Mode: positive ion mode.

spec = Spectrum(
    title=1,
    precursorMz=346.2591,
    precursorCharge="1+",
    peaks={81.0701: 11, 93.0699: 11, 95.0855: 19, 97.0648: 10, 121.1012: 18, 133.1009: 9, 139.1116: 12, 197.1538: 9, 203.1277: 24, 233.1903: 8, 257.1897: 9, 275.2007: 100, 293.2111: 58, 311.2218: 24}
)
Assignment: Ion C18H36NO5+, likely [M+NH4]+ of C18H32O5; structure open. (p = 0.99). tR 3.8 min.
Peak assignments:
  311.2218 = C18H31O4+
  293.2111 = C18H29O3+
  275.2007 = C18H27O2+
  257.1897 = C18H25O+
  233.1903 = C16H25O+
  203.1277 = C10H19O4+
  197.1538 = C12H21O2+
  139.1116 = C9H15O+
  133.1009 = C10H13+
  121.1012 = C9H13+
  97.0648 = C6H9O+
  95.0855 = C7H11+
  93.0699 = C7H9+
  81.0701 = C6H9+

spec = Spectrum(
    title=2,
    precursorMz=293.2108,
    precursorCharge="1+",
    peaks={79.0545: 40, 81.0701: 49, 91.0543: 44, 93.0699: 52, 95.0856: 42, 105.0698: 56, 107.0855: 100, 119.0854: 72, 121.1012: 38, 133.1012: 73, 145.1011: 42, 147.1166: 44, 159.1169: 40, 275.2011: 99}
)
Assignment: Ion formula C18H29O3+; adduct and structure open. (p = 1.00). tR 4.0 min.
Peak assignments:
  275.2011 = C18H27O2+
  159.1169 = C12H15+
  147.1166 = C11H15+
  145.1011 = C11H13+
  133.1012 = C10H13+
  121.1012 = C9H13+
  119.0854 = C9H11+
  107.0855 = C8H11+
  105.0698 = C8H9+
  95.0856 = C7H11+
  93.0699 = C7H9+
  91.0543 = C7H7+
  81.0701 = C6H9+
  79.0545 = C6H7+

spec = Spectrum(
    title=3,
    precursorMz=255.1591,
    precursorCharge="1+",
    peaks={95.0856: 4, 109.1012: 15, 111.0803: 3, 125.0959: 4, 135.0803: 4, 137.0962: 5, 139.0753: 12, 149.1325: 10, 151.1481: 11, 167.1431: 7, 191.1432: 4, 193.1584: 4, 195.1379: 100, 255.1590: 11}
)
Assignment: Ion formula C14H23O4+; adduct and structure open. (p = 0.99). tR 4.0 min.
Peak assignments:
  255.1590 = C14H23O4+ precursor
  195.1379 = C12H19O2+
  191.1432 = C13H19O+
  167.1431 = C11H19O+
  151.1481 = C11H19+
  149.1325 = C11H17+
  139.0753 = C8H11O2+
  137.0962 = C9H13O+
  125.0959 = C8H13O+
  109.1012 = C8H13+
  95.0856 = C7H11+

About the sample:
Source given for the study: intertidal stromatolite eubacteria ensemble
MS platform: Q Exactive
Preparation in this study: Dried or wet substrate cores extracted with 100% methanol; reverse-phase C18 LC-MS/MS on Q Exactive, positive ESI.
Study design: Stromatolite substrate cores from an intertidal barrage pool were sampled in triplicate at flagged sites over two days, with a few samples from a second site. The study profiles metabolites by depth in the core and by pool region, paired with water DOM samples.
Material: stromatolite substrate core
Extract: methanol (100%)
Method: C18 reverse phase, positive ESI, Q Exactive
Setting: Middle of pool
Time: day 2
Core depth: middle
Data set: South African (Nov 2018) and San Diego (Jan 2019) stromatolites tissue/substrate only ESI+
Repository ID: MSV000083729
